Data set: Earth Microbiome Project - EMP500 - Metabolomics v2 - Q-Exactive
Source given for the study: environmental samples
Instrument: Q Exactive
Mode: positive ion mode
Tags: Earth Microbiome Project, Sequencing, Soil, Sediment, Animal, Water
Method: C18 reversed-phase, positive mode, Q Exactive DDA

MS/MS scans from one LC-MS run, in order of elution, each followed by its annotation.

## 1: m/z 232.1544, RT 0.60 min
60.0813 = 9.6 <C3H10N+>
69.0701 = 1.5
70.0736 = 1.0
71.0496 = 1.2 <C4H7O+>
85.0286 = 100.0 <C4H5O2+>
86.0965 = 25.9
87.0998 = 18.2
144.1019 = 2.1 <C7H14NO2+ (loss of C4H8O2)>
173.0809 = 16.0 <C8H13O4+ (loss of C3H9N)>
232.1543 = 27.9 <C11H22NO4+ precursor>
ID: C11H22NO4, seen as [M]+: CAR 4:0. Branching and the place of the chain on the backbone are not determined.

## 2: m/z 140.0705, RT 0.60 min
55.0184 = 1.3 <C3H3O+ (loss of C4H7NO)>
67.0546 = 5.5 <C5H7+ (loss of C2H3NO2)>
69.0338 = 1.9
69.0702 = 100.0 <C5H9+ (loss of C2HNO2)>
70.0292 = 1.0
70.0655 = 38.6 <C4H8N+ (loss of C3H2O2)>
79.0543 = 1.3 <C6H7+ (loss of CH3NO2)>
84.0810 = 1.7
94.0652 = 3.2 <C6H8N+ (loss of CH2O2)>
95.0492 = 10.9 <C6H7O+ (loss of CH3NO)>
97.0649 = 6.0 <C6H9O+ (loss of HNCO)>
98.0601 = 12.2 <C5H8NO+ (loss of C2H2O)>
110.0602 = 1.2
112.0393 = 1.4
112.0757 = 25.6 <C6H10NO+ (loss of CO)>
122.0600 = 7.3 <C7H8NO+ (loss of H2O)>
123.0440 = 2.1 <C7H7O2+ (loss of NH3)>
138.0550 = 2.7
140.0705 = 42.4 <C7H10NO2+ precursor>
ID: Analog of Bemegride (CCC1(C)CC(=O)NC(=O)C1); mass difference -16.0313, -CH4. Ion C7H10NO2+, neutral C7H9NO2. The link is tentative.

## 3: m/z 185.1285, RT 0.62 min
55.0547 = 1.2
69.0337 = 1.3
69.0702 = 2.7
71.0494 = 4.0 <C4H7O+>
72.0811 = 8.4 <C4H10N+>
79.0544 = 1.3
81.0701 = 3.5
83.0494 = 1.9
86.0965 = 59.4 <C5H12N+ (loss of C4H5NO2)>
93.0699 = 2.3
95.0855 = 2.3
97.0648 = 2.2
98.0601 = 8.1 <C5H8NO+ (loss of C4H9NO)>
99.0440 = 1.3
100.0758 = 7.2 <C5H10NO+ (loss of C4H7NO)>
107.0856 = 2.6
109.0647 = 2.3
111.0440 = 2.0
111.0806 = 1.8
121.0646 = 1.3
121.1012 = 7.8
123.0804 = 1.7
123.1168 = 1.6
125.0598 = 3.0
125.1073 = 22.1 <C7H13N2+ (loss of C2H4O2)>
126.0913 = 100.0 <C7H12NO+ (loss of C2H5NO)>
139.0760 = 2.0
139.0954 = 1.7
139.1119 = 4.3
143.1179 = 12.6 <C7H15N2O+ (loss of C2H2O)>
149.0962 = 1.8
157.1337 = 4.5 <C8H17N2O+ (loss of CO)>
167.0700 = 1.3
167.1065 = 2.7
167.1185 = 1.2
185.1288 = 16.1 <C9H17N2O2+ precursor>
ID: Ion formula C9H17N2O2+; adduct and structure open. Confidence 1.00.

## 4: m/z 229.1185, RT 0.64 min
60.0812 = 1.5
69.0702 = 8.3 <C5H9+>
70.0654 = 64.3 <C4H8N+>
72.0810 = 2.3
84.0809 = 5.0 <C5H10N+>
85.0398 = 1.4
86.0965 = 82.2 <C5H12N+>
88.0395 = 1.1
98.0237 = 1.8
101.0234 = 1.7
105.0699 = 1.7
110.0237 = 4.8 <C5H4NO2+>
113.1073 = 2.8
116.0706 = 100.0 <C5H10NO2+>
119.0853 = 1.4
124.0394 = 1.1
128.0818 = 3.7
129.1022 = 5.4 <C6H13N2O+>
135.0804 = 1.2
138.0912 = 2.1
141.1021 = 8.8 <C7H13N2O+ (loss of C3H4O3)>
142.0863 = 6.8 <C7H12NO2+ (loss of C3H5NO2)>
151.0754 = 1.4
155.1179 = 2.1
156.1023 = 1.7
165.0910 = 2.2
166.0863 = 7.6 <C9H12NO2+ (loss of CH5NO2)>
169.0856 = 1.3
183.1139 = 3.4
183.1489 = 1.3
187.1081 = 1.8
197.1396 = 2.9
201.1236 = 4.4 <C9H17N2O3+ (loss of CO)>
211.1089 = 5.0
212.0923 = 1.4
ID: C10H17N2O4+; most likely C10H16N2O4 as [M+H]+. No structure assigned. Confidence 0.86.
Candidates for C10H16N2O4 [M+H]+, with the chance of each: Pyroglutamylvaline, CC(C)C(NC(=O)C1CCC(=O)N1)C(=O)O 0.23; Hydroxyprolyl-Proline, O=C(O)C1CCCN1C(=O)C1CC(O)CN1 0.03; CC(C)C(N)C(=O)N1C(=O)CCC1C(=O)O 0.03; none of these 0.71

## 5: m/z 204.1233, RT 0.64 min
55.0549 = 3.4
69.0703 = 29.5 <C5H9+>
70.0656 = 4.0
72.0811 = 5.2 <C4H10N+>
73.0845 = 3.3
83.0495 = 3.1
84.0445 = 11.7 <C4H6NO+>
85.0286 = 13.4 <C4H5O2+>
86.0602 = 2.9
86.0965 = 100.0 <C5H12N+>
87.0998 = 73.0
98.0601 = 2.8
100.0393 = 70.9 <C4H6NO2+>
101.0232 = 12.8 <C4H5O3+>
104.1071 = 4.2 <C5H14NO+>
112.0393 = 2.8
118.0501 = 3.5
126.0549 = 13.1 <C6H8NO2+ (loss of C3H10O2)>
130.0504 = 4.4 <C5H8NO3+ (loss of C4H10O)>
132.1019 = 60.1 <C6H14NO2+ (loss of C3H4O2)>
133.1054 = 91.0
138.0549 = 7.0 <C7H8NO2+ (loss of C2H10O2)>
139.0757 = 3.9
140.1435 = 4.4
144.0658 = 3.1
158.0604 = 3.5
158.0813 = 4.4 <C7H12NO3+ (loss of C2H6O)>
158.1179 = 13.1 <C8H16NO2+ (loss of CH2O2)>
158.1373 = 18.6
158.1543 = 11.9
168.1021 = 20.8 <C9H14NO2+ (loss of 2 H2O)>
176.0711 = 11.6
186.0552 = 5.2
186.1125 = 55.0 <C9H16NO3+ (loss of H2O)>
186.1490 = 2.9
204.1231 = 15.3 <C9H18NO4+ precursor>
ID: Ion formula C9H18NO4+; adduct and structure open. Confidence 1.00.

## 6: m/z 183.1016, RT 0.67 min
57.0341 = 11.1 <C3H5O+>
67.0546 = 14.4 <C5H7+>
71.0495 = 16.3 <C4H7O+>
79.0544 = 5.7 <C6H7+>
81.0700 = 17.5 <C6H9+>
83.0493 = 10.3 <C5H7O+>
85.0649 = 7.9 <C5H9O+ (loss of C5H6O2)>
91.0542 = 9.9 <C7H7+ (loss of C3H8O3)>
93.0699 = 19.8 <C7H9+ (loss of C3H6O3)>
95.0491 = 35.3 <C6H7O+ (loss of C4H8O2)>
95.0855 = 34.4 <C7H11+ (loss of C3H4O3)>
97.0648 = 10.6 <C6H9O+ (loss of C4H6O2)>
99.0441 = 100.0 <C5H7O2+ (loss of C5H8O)>
105.0700 = 14.2 <C8H9+ (loss of C2H6O3)>
107.0854 = 6.2 <C8H11+ (loss of C2H4O3)>
109.0648 = 39.0 <C7H9O+ (loss of C3H6O2)>
109.1012 = 21.3 <C8H13+ (loss of C2H2O3)>
111.0442 = 9.2 <C6H7O2+ (loss of C4H8O)>
111.0804 = 5.4 <C7H11O+ (loss of C3H4O2)>
113.0597 = 5.6 <C6H9O2+ (loss of C4H6O)>
119.0856 = 30.6 <C9H11+ (loss of CH2O2 + H2O)>
121.1012 = 5.5
123.0443 = 9.3 <C7H7O2+ (loss of C3H8O)>
123.0804 = 94.7 <C8H11O+ (loss of C2H4O2)>
125.0597 = 10.6 <C7H9O2+ (loss of C3H6O)>
127.0753 = 17.0 <C7H11O2+ (loss of C3H4O)>
137.0599 = 15.9 <C8H9O2+ (loss of C2H6O)>
137.0961 = 70.2 <C9H13O+ (loss of CH2O2)>
138.0914 = 8.1
141.0910 = 32.2 <C8H13O2+ (loss of C2H2O)>
147.0804 = 19.2 <C10H11O+ (loss of 2 H2O)>
155.0705 = 11.5 <C8H11O3+ (loss of C2H4)>
155.1066 = 25.7 <C9H15O2+ (loss of CO)>
165.0544 = 6.3
165.0910 = 63.9 <C10H13O2+ (loss of H2O)>
183.1011 = 93.5 <C10H15O3+ precursor>
ID: Ion formula C10H15O3+; adduct and structure open. Confidence 1.00.

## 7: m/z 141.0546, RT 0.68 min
55.0184 = 4.1 <C3H3O+ (loss of C4H6O2)>
55.0548 = 2.2
56.9653 = 3.0
57.0340 = 2.2
65.0388 = 1.7
67.0546 = 29.4 <C5H7+ (loss of C2H2O3)>
69.0338 = 1.5
69.0702 = 11.9 <C5H9+ (loss of C2O3)>
70.0655 = 2.4
70.0736 = 17.0
71.0495 = 43.5 <C4H7O+ (loss of C3H2O2)>
79.0544 = 7.1 <C6H7+ (loss of CH2O3)>
81.0337 = 8.3 <C5H5O+ (loss of C2H4O2)>
81.0700 = 6.5
83.0493 = 1.9
84.0809 = 1.5
85.0285 = 4.4 <C4H5O2+ (loss of C3H4O)>
85.0397 = 1.7
85.0649 = 2.1
86.0965 = 1.4
93.0699 = 2.2
95.0492 = 100.0 <C6H7O+ (loss of CH2O2)>
95.0855 = 20.6
96.0524 = 1.6
96.0806 = 1.4
97.0648 = 11.0 <C6H9O+ (loss of CO2)>
98.0682 = 1.7
99.0441 = 71.4 <C5H7O2+ (loss of C2H2O)>
99.0805 = 2.2
113.0233 = 1.3
113.0597 = 29.7 <C6H9O2+ (loss of CO)>
113.0787 = 3.7
113.1072 = 3.4
123.0440 = 19.0 <C7H7O2+ (loss of H2O)>
123.0804 = 9.4
141.0547 = 58.5 <C7H9O3+ precursor>
ID: Ion formula C7H9O3+; adduct and structure open. Confidence 0.99.

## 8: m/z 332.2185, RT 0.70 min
69.0703 = 2.2
70.0655 = 1.7
72.0811 = 36.1 <C4H10N+>
84.0444 = 3.9
84.0810 = 1.2
86.0965 = 100.0 <C5H12N+>
90.0550 = 2.7
102.0550 = 4.1 <C4H8NO2+>
104.0705 = 3.7
112.0757 = 1.8
120.0654 = 2.6
130.0502 = 1.4
143.1179 = 7.2 <C7H15N2O+>
144.0656 = 6.4 <C6H10NO3+>
148.0602 = 2.1
157.1338 = 2.6
162.0760 = 9.1 <C6H12NO4+>
171.1126 = 2.1
183.1123 = 2.4
185.1303 = 2.2
185.1648 = 43.3 <C10H21N2O+>
197.1277 = 2.3
199.1805 = 7.1 <C11H23N2O+>
201.0865 = 1.3
201.1231 = 6.7 <C9H17N2O3+>
213.1597 = 12.8 <C11H21N2O2+>
215.1393 = 5.7 <C10H19N2O3+>
219.0977 = 3.3
219.1342 = 4.0
227.1753 = 2.0
229.1185 = 1.1
233.1492 = 1.2
243.1335 = 2.1
314.2042 = 2.0
ID: C15H30N3O5+; most likely C15H29N3O5 as [M+H]+. No structure assigned. Confidence 0.97.
Candidates for C15H29N3O5 [M+H]+, with the chance of each: Leu-Val-Thr, CC(C)CC(N)C(=O)NC(C(=O)NC(C(=O)O)C(C)O)C(C)C 0.09; Ile-Val-Thr, CCC(C)C(N)C(=O)NC(C(=O)NC(C(=O)O)C(C)O)C(C)C 0.03; none of these 0.88

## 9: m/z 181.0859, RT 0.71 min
55.0184 = 7.4 <C3H3O+>
67.0546 = 6.5 <C5H7+>
69.0339 = 8.5 <C4H5O+>
71.0494 = 7.0 <C4H7O+>
79.0544 = 15.2 <C6H7+>
81.0701 = 7.7 <C6H9+>
83.0494 = 8.6 <C5H7O+ (loss of C5H6O2)>
91.0542 = 10.0 <C7H7+ (loss of C3H6O3)>
93.0699 = 31.8 <C7H9+ (loss of C3H4O3)>
95.0492 = 22.9 <C6H7O+ (loss of C4H6O2)>
95.0855 = 8.1 <C7H11+ (loss of C3H2O3)>
97.0649 = 11.3 <C6H9O+ (loss of C4H4O2)>
99.0441 = 25.4 <C5H7O2+ (loss of C5H6O)>
105.0700 = 7.4 <C8H9+ (loss of C2H4O3)>
107.0492 = 10.8 <C7H7O+ (loss of C3H6O2)>
107.0856 = 39.8 <C8H11+ (loss of C2H2O3)>
109.0648 = 11.7 <C7H9O+ (loss of C3H4O2)>
109.1012 = 9.4 <C8H13+ (loss of C2O3)>
111.0803 = 8.6 <C7H11O+ (loss of C3H2O2)>
117.0698 = 10.8 <C9H9+ (loss of CH2O2 + H2O)>
121.0648 = 39.5 <C8H9O+ (loss of C2H4O2)>
121.1011 = 16.6
123.0442 = 8.8 <C7H7O2+ (loss of C3H6O)>
123.0804 = 8.9 <C8H11O+ (loss of C2H2O2)>
125.0599 = 9.3 <C7H9O2+ (loss of C3H4O)>
135.0446 = 5.9 <C8H7O2+ (loss of C2H6O)>
135.0804 = 100.0 <C9H11O+ (loss of CH2O2)>
135.1167 = 6.6
137.0964 = 5.7 <C9H13O+ (loss of CO2)>
138.0913 = 8.7
139.0754 = 19.6 <C8H11O2+ (loss of C2H2O)>
153.0902 = 11.5 <C9H13O2+ (loss of CO)>
153.1018 = 13.3
163.0754 = 40.6 <C10H11O2+ (loss of H2O)>
163.1116 = 22.6
181.0849 = 68.1 <C10H13O3+ precursor>
ID: Ion formula C10H13O3+; adduct and structure open. Confidence 1.00.

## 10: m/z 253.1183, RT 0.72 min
60.0449 = 65.9 <C2H6NO+>
81.0701 = 1.2 <C6H9+>
87.0554 = 4.2 <C3H7N2O+>
105.0702 = 1.1 <C8H9+>
109.0649 = 1.6
120.0808 = 90.6 <C8H10N+>
121.0652 = 1.1
131.0492 = 2.1 <C9H7O+>
132.0810 = 1.1
144.0807 = 2.7 <C10H10N+>
149.0597 = 2.9 <C9H9O2+>
162.0915 = 4.6 <C10H12NO+ (loss of C2H5NO3)>
166.0863 = 100.0 <C9H12NO2+ (loss of C3H5NO2)>
193.0509 = 1.4
206.0826 = 1.3
207.1130 = 24.8 <C11H15N2O2+ (loss of CH2O2)>
235.1083 = 5.8 <C12H15N2O3+ (loss of H2O)>
253.1216 = 11.8
ID: Tentative: Ser-phe (C12H16N2O4, [M+H]+), NC(CO)C(=O)NC(Cc1ccccc1)C(=O)O, or a close isomer.

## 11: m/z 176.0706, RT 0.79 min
114.1278 = 1.1
119.0732 = 1.0
120.0443 = 1.8
120.0807 = 1.1
125.0025 = 1.0
130.0651 = 76.8 <C9H8N+ (loss of CH2O2)>
146.0601 = 1.5
148.0392 = 3.7 <C8H6NO2+ (loss of C2H4)>
148.0754 = 8.8 <C9H10NO+ (loss of CO)>
158.0601 = 53.9 <C10H8NO+ (loss of H2O)>
158.0945 = 2.2
159.0636 = 0.9
176.0706 = 100.0 <C10H10NO2+ precursor>
ID: C10H10NO2+; most likely C10H9NO2 as [M+H]+. No structure assigned. Confidence 0.95.

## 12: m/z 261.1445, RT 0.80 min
56.0500 = 2.0
69.0702 = 3.1
72.0812 = 2.2
84.0445 = 26.3 <C4H6NO+>
84.0809 = 1.5
86.0965 = 100.0 <C5H12N+>
88.0393 = 1.2
102.0550 = 11.2 <C4H8NO2+>
102.0915 = 1.3
124.0760 = 1.7
129.0659 = 3.6
130.0499 = 3.1
132.1019 = 42.0 <C6H14NO2+>
141.0660 = 2.4
144.0662 = 1.1
148.0604 = 7.0 <C5H10NO4+>
158.0604 = 3.0
162.0765 = 1.4
187.0902 = 2.7
197.1286 = 28.4 <C10H17N2O2+ (loss of CH2O2 + H2O)>
198.1126 = 3.1
215.1398 = 1.4
225.1237 = 1.7
243.1095 = 1.5
243.1340 = 18.5 <C11H19N2O4+ (loss of H2O)>
244.1178 = 2.0
261.1455 = 4.1 <C11H21N2O5+ precursor>
ID: C11H21N2O5+; most likely C11H20N2O5 as [M+H]+. No structure assigned. Confidence 0.98.
Candidates for C11H20N2O5 [M+H]+, with the chance of each: Glu-Leu, CC(C)CC(NC(=O)C(N)CCC(=O)O)C(=O)O 0.19; glutamylisoleucine, CCC(C)C(NC(=O)C(N)CCC(=O)O)C(=O)O 0.10; none of these 0.71

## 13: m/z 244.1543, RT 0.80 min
60.0813 = 5.2 <C3H10N+>
70.0653 = 2.2
72.0811 = 1.0
83.0493 = 9.9 <C5H7O+>
84.0446 = 6.9 <C4H6NO+>
84.0809 = 1.6
85.0286 = 100.0 <C4H5O2+>
86.0965 = 10.4 <C5H12N+>
87.0998 = 6.4
101.0600 = 2.1
132.1020 = 4.4 <C6H14NO2+>
133.1054 = 4.3
144.1017 = 2.2
185.0809 = 26.9 <C9H13O4+ (loss of C3H9N)>
198.1320 = 5.4
198.1672 = 1.1
244.1541 = 34.4 <C12H22NO4+ precursor>
ID: Ion formula C12H22NO4+; adduct and structure open. Confidence 1.00.

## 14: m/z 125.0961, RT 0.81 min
53.0027 = 1.8
53.0392 = 1.8
55.0184 = 11.6 <C3H3O+ (loss of C5H10)>
55.0548 = 21.6 <C4H7+ (loss of C4H6O)>
55.9349 = 4.8
56.9653 = 5.7
57.0340 = 4.5 <C3H5O+ (loss of C5H8)>
59.0497 = 1.1
65.0390 = 0.9
67.0546 = 3.8 <C5H7+ (loss of C3H6O)>
68.9974 = 2.2
69.0338 = 32.2 <C4H5O+ (loss of C4H8)>
69.0703 = 10.3 <C5H9+ (loss of C3H4O)>
71.0130 = 0.9
79.0545 = 34.1 <C6H7+ (loss of C2H6O)>
81.0339 = 0.8
81.0701 = 18.0 <C6H9+ (loss of C2H4O)>
83.0493 = 39.6 <C5H7O+ (loss of C3H6)>
83.0856 = 3.5 <C6H11+ (loss of C2H2O)>
83.9294 = 0.8
91.0543 = 6.3 <C7H7+ (loss of CH6O)>
95.0492 = 3.2 <C6H7O+ (loss of C2H6)>
95.0856 = 1.8
97.0077 = 3.0
97.0285 = 5.2
97.0649 = 37.3 <C6H9O+ (loss of C2H4)>
97.1012 = 3.5 <C7H13+ (loss of CO)>
105.0699 = 6.2
107.0492 = 5.1
107.0856 = 50.4 <C8H11+ (loss of H2O)>
109.0649 = 3.3 <C7H9O+ (loss of CH4)>
110.0361 = 1.2
111.0440 = 0.8
116.9718 = 1.5
119.0604 = 1.0
125.0962 = 100.0 <C8H13O+ precursor>
ID: Ion formula C8H13O+; adduct and structure open. Confidence 1.00.

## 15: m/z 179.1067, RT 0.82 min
55.0183 = 6.0 <C3H3O+>
67.0546 = 4.5 <C5H7+>
69.0340 = 3.7
71.0495 = 3.6
79.0545 = 7.0 <C6H7+>
81.0701 = 10.8 <C6H9+ (loss of C5H6O2)>
83.0493 = 3.6
91.0542 = 14.6 <C7H7+ (loss of C4H8O2)>
93.0699 = 12.8 <C7H9+ (loss of C4H6O2)>
95.0491 = 9.3 <C6H7O+ (loss of C5H8O)>
95.0855 = 9.5 <C7H11+ (loss of C4H4O2)>
97.0649 = 3.7
105.0699 = 31.6 <C8H9+ (loss of C3H6O2)>
107.0491 = 8.5 <C7H7O+ (loss of C4H8O)>
107.0855 = 20.1 <C8H11+ (loss of C3H4O2)>
109.0648 = 14.3 <C7H9O+ (loss of C4H6O)>
109.1013 = 11.2 <C8H13+ (loss of C3H2O2)>
119.0492 = 3.9
119.0856 = 43.0 <C9H11+ (loss of C2H4O2)>
121.0647 = 9.8 <C8H9O+ (loss of C3H6O)>
123.0443 = 5.3 <C7H7O2+ (loss of C4H8)>
123.0804 = 10.6 <C8H11O+ (loss of C3H4O)>
123.1166 = 6.0 <C9H15+ (loss of C2O2)>
127.0755 = 4.6 <C7H11O2+ (loss of C4H4)>
133.0648 = 14.5 <C9H9O+ (loss of C2H6O)>
133.1012 = 100.0
135.0802 = 8.2 <C9H11O+ (loss of C2H4O)>
135.1169 = 3.2
137.0598 = 10.6 <C8H9O2+ (loss of C3H6)>
137.0961 = 19.5 <C9H13O+ (loss of C2H2O)>
143.0855 = 4.9 <C11H11+ (loss of 2 H2O)>
151.0754 = 13.9 <C9H11O2+ (loss of C2H4)>
151.1118 = 19.6 <C10H15O+ (loss of CO)>
161.0596 = 7.1
161.0961 = 35.3 <C11H13O+ (loss of H2O)>
179.1065 = 73.1 <C11H15O2+ precursor>
ID: C11H15O2+; most likely C11H14O2 as [M+H]+. No structure assigned. Confidence 0.77.
Candidates, with the chance of each: Loliolide, CC1(C)CC(O)CC2(C)OC(=O)C=C12 as [M+H-H2O]+ 0.19; 4a,7-dimethyl-6,8a-dihydro-5H-chromen-2-one, CC1=CC2OC(=O)C=CC2(C)CC1 as [M+H]+ 0.04; none of these 0.77

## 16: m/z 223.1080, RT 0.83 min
71.0494 = 1.3
81.0701 = 1.5
91.0543 = 1.2
93.0701 = 1.7
95.0492 = 1.9
95.0856 = 1.9
99.0441 = 2.4
103.0541 = 1.3
105.0700 = 1.4
107.0491 = 1.3
107.0855 = 2.8
109.0648 = 1.6
119.0856 = 1.5
120.0808 = 100.0 <C8H10N+>
121.0648 = 2.5
121.1011 = 3.0
123.0804 = 3.2
131.0493 = 2.0
131.0856 = 1.5
135.0802 = 2.5
135.1170 = 2.1
145.1010 = 1.9
149.0598 = 3.3
149.0961 = 2.1
159.0803 = 1.6
159.1167 = 3.1
163.0753 = 2.9
163.1117 = 3.4
165.0911 = 1.4
166.0863 = 50.3 <C9H12NO2+ (loss of C2H3NO)>
177.1025 = 15.8 <C10H13N2O+ (loss of CH2O2)>
177.1248 = 2.5
181.1218 = 1.3
205.0847 = 1.8
205.1223 = 3.1
223.1102 = 1.7 <C11H15N2O3+ precursor>
ID: [M+H]+ of C11H14N2O3: Glycyl-phenylalanine, NCC(=O)NC(Cc1ccccc1)C(=O)O, or an isomer much like it. Confidence 0.90.
Candidates for C11H14N2O3 [M+H]+, with the chance of each: Glycyl-phenylalanine, NCC(=O)NC(Cc1ccccc1)C(=O)O 0.90; none of these 0.10

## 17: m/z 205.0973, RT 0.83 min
74.0240 = 1.3 <C2H4NO2+>
91.0542 = 1.8 <C7H7+>
93.0699 = 1.7
95.0491 = 1.3
105.0700 = 2.9
107.0855 = 1.9
117.0695 = 2.7 <C9H9+ (loss of C2H4N2O2)>
118.0651 = 10.2 <C8H8N+ (loss of C3H5NO2)>
119.0854 = 2.1
120.0808 = 12.4
121.0649 = 2.6
121.1011 = 1.9
130.0652 = 1.9 <C9H8N+ (loss of C2H5NO2)>
131.0855 = 3.8
132.0807 = 5.9 <C9H10N+ (loss of C2H3NO2)>
135.0808 = 2.2
142.0648 = 1.7 <C10H8N+ (loss of CH5NO2)>
143.0730 = 1.3
144.0809 = 15.3 <C10H10N+ (loss of CH3NO2)>
145.0648 = 2.1
145.1010 = 5.3
146.0600 = 91.4 <C9H8NO+ (loss of C2H5NO)>
147.0801 = 2.1
149.0599 = 1.4
149.0963 = 1.5
159.0802 = 3.4
159.0918 = 8.0 <C10H11N2+ (loss of CH2O2)>
159.1169 = 6.4
161.0961 = 2.0
163.0758 = 2.1
163.1118 = 3.9
170.0602 = 4.9 <C11H8NO+ (loss of H2O + NH3)>
177.0910 = 2.0
177.1274 = 2.8
187.1114 = 3.0
188.0706 = 100.0 <C11H10NO2+ (loss of NH3)>
ID: Level 3: C11H12N2O2 | [M+H]+ | Tryptophan or isomer | NC(Cc1c[nH]c2ccccc12)C(=O)O The spectrum does not separate it from O=C(O)CNCc1c[nH]c2ccccc12.

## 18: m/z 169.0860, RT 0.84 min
56.9653 = 6.2
57.0340 = 7.2 <C3H5O+>
67.0546 = 12.0 <C5H7+>
69.0338 = 5.5 <C4H5O+>
69.0702 = 10.9 <C5H9+>
70.0736 = 10.2
71.0495 = 9.1 <C4H7O+ (loss of C5H6O2)>
79.0544 = 9.0 <C6H7+ (loss of C3H6O3)>
81.0700 = 28.8 <C6H9+ (loss of C3H4O3)>
83.0493 = 8.3 <C5H7O+ (loss of C4H6O2)>
85.0650 = 5.6 <C5H9O+ (loss of C4H4O2)>
93.0698 = 8.3 <C7H9+ (loss of C2H4O3)>
95.0492 = 48.1 <C6H7O+ (loss of C3H6O2)>
95.0855 = 36.7 <C7H11+ (loss of C2H2O3)>
97.0649 = 11.8 <C6H9O+ (loss of C3H4O2)>
98.0602 = 5.6
99.0442 = 8.8 <C5H7O2+ (loss of C4H6O)>
99.0805 = 6.9 <C6H11O+ (loss of C3H2O2)>
105.0699 = 12.4 <C8H9+ (loss of CH2O2 + H2O)>
107.0856 = 10.9 <C8H11+ (loss of CH2O3)>
109.0648 = 54.7 <C7H9O+ (loss of C2H4O2)>
109.1012 = 12.2
111.0440 = 7.3 <C6H7O2+ (loss of C3H6O)>
111.0805 = 16.9 <C7H11O+ (loss of C2H2O2)>
113.0596 = 5.5 <C6H9O2+ (loss of C3H4O)>
123.0442 = 9.5 <C7H7O2+ (loss of C2H6O)>
123.0804 = 100.0 <C8H11O+ (loss of CH2O2)>
123.1167 = 12.2
126.0912 = 7.0
127.0755 = 7.6 <C7H11O2+ (loss of C2H2O)>
141.0744 = 10.9
141.0907 = 8.3 <C8H13O2+ (loss of CO)>
151.0755 = 25.4 <C9H11O2+ (loss of H2O)>
151.0868 = 9.6
151.1117 = 18.2
169.0859 = 39.2 <C9H13O3+ precursor>
ID: Ion formula C9H13O3+; adduct and structure open. Confidence 1.00.
Candidates for C9H12O3 [M+H]+, with the chance of each: 3-methyl-2-(3-oxobutyl)-2H-furan-5-one, CC(=O)CCC1OC(=O)C=C1C 0.18; Epoxyoxophorone, CC1(C)CC(=O)C2OC2(C)C1=O 0.04; 2-(3-oxobutyl)cyclopentane-1,3-dione, CC(=O)CCC1C(=O)CCC1=O 0.03; CC(=O)CCC1=C(C)COC1=O (in silico) 0.03; none of these 0.72
